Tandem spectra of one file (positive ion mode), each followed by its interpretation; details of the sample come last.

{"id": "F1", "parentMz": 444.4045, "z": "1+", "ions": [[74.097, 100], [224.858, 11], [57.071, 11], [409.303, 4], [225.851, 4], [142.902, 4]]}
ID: Peaks explained: 74.097 C4H12N+, 57.071 C4H9+. The ion is C26H54NO4+. Class: Glycerolipids. RT = 6.7 min

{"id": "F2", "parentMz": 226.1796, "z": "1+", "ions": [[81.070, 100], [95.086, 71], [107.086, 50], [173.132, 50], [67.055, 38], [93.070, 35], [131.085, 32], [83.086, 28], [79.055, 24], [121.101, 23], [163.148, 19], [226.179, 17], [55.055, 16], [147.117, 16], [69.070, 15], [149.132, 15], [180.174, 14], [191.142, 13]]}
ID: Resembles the [M+H-H2O]+ spectrum of Brassylic acid (O=C(O)CCCCCCCCCCCC(=O)O, m/z 227.1642); the precursor differs by +HN -O. Ion formula C13H24NO2+. Likely change: O replaced by NH (such as acid to amide). The link is tentative. RT = 6.3 min

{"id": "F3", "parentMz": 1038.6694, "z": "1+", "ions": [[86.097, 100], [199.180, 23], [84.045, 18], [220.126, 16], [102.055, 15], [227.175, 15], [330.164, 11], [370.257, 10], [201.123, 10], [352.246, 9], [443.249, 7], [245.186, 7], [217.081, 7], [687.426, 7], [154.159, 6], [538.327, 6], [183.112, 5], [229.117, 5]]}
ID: Fragments: 199.180 C11H23N2O+, 86.097 C5H12N+, 84.045 C4H6NO+. Ion C52H92N7O14+, likely [M+H]+ of C52H91N7O14; structure open. Class: Peptidomimetics. RT = 6.1 min

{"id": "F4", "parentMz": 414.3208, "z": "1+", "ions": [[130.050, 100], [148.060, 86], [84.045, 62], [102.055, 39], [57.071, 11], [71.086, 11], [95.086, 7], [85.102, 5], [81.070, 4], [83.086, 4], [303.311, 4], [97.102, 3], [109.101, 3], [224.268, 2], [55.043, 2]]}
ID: Fragment formulas: 148.060 C5H10NO4+, 130.050 C5H8NO3+, 102.055 C4H8NO2+, 84.045 C4H6NO+. Glu-C18:0, C23H43NO5, [M+H]+, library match (level 2). SMILES CCCCCCCCCCCCCCCCCC(=O)NC(CCC(=O)O)C(=O)O Chain isomers are possible. RT = 6.1 min

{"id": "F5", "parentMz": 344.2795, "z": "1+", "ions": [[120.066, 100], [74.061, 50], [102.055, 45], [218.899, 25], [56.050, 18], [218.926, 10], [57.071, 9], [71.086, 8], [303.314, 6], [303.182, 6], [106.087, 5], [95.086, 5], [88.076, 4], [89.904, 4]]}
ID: Main product ions: 120.066 C4H10NO3+, 74.061 C3H8NO+. The ion is C19H38NO4+. Class: Carboxylic acids and derivatives. RT = 5.8 min

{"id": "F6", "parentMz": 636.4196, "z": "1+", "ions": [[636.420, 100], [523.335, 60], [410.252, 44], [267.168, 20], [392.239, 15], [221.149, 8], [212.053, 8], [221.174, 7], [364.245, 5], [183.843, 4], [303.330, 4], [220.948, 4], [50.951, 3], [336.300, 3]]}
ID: Peaks explained: 523.335 C26H48N2NaO7+, 410.252 C20H37NNaO6+, 392.239 C17H34N3O7+, 267.168 C12H24N2NaO3+, 221.149 C9H21N2O4+, 212.053 C7H11NNaO5+. Ion C32H59N3NaO8+, likely [M+Na]+ of C32H59N3O8; structure open. RT = 5.7 min

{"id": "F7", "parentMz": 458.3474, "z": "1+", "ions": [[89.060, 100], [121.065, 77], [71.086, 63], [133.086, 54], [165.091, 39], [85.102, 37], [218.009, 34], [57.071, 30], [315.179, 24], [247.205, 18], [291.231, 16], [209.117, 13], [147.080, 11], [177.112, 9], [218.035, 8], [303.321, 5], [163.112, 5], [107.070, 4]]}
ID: Fragments: 165.091 C10H13O2+, 121.065 C8H9O+, 71.086 C5H11+. The ion is C25H48NO6+. Class: Benzene and substituted derivatives. RT = 5.9 min

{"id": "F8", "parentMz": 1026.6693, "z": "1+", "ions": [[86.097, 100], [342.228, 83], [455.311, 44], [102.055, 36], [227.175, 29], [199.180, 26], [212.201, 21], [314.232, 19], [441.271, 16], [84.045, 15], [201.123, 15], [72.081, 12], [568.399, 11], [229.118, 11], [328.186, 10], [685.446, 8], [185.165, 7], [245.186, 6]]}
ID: Assigned ions: 455.311 C24H43N2O6+, 342.228 C18H32NO5+, 227.175 C12H23N2O2+, 199.180 C11H23N2O+, 102.055 C4H8NO2+, 86.097 C5H12N+. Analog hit: Surfactin A | CC(C)CCCCCCCC1CC(=O)NC(CCC(=O)O)C(=O)NC(CC(C)C)C(=O)NC(CC(C)C)C(=O)NC(C(C)C)C(=O)NC(CC(=O)O)C(=O)NC(CC(C)C)C(=O)NC(CC(C)C)C(=O)O1 | [M+H]+ | delta +18.0106 | +H2O. Ion formula C51H92N7O14+. Likely change: water added: a hydrated form, or a less dehydrated ion of the same compound. The link is tentative. RT = 5.8 min

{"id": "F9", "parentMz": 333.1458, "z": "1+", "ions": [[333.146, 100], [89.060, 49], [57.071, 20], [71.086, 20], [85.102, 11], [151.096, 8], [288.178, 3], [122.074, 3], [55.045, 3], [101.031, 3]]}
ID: Best structure, with high confidence: Avobenzone, COc1ccc(C(=O)CC(=O)c2ccc(C(C)(C)C)cc2)cc1 (C20H22O3, [M+Na]+). Class: Linear 1,3-diarylpropanoids. Another ion of the same compound would help confirm this. RT = 6.1 min

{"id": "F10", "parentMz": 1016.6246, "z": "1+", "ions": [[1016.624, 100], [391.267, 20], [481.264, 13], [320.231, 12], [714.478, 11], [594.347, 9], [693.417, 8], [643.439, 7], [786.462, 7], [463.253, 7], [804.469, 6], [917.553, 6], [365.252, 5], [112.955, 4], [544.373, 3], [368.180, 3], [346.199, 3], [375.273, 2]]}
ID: Ion C50H87N7NaO13+, likely [M+Na]+ of C50H87N7O13; structure open. Class: Peptidomimetics. RT = 6.1 min.
Possible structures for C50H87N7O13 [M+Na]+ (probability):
  CC(C)CCCCCCCC1CC(=O)NC(CCC(=O)O)C(=O)NC(CC(C)C)C(=O)NC(CC(C)C)C(=O)NC(C(C)C)C(=O)NC(CC(=O)O)C(=O)NC(CC(C)C)C(=O)NC(C(C)C)C(=O)O1: 0.43
  CCC(C)CCCCCCC1CC(=O)NC(CCC(=O)O)C(=O)NC(CC(C)C)C(=O)NC(CC(C)C)C(=O)NC(C(C)C)C(=O)NC(CC(=O)O)C(=O)NC(CC(C)C)C(=O)NC(C(C)C)C(=O)O1: 0.06
  not listed: 0.51

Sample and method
Species: Bacillus subtilis
MS platform: Q Exactive HF
Preparation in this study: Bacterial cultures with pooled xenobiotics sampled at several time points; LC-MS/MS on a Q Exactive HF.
Time: time point 6
Treatment: control (no xenobiotics)
Method: Q Exactive HF
Dataset: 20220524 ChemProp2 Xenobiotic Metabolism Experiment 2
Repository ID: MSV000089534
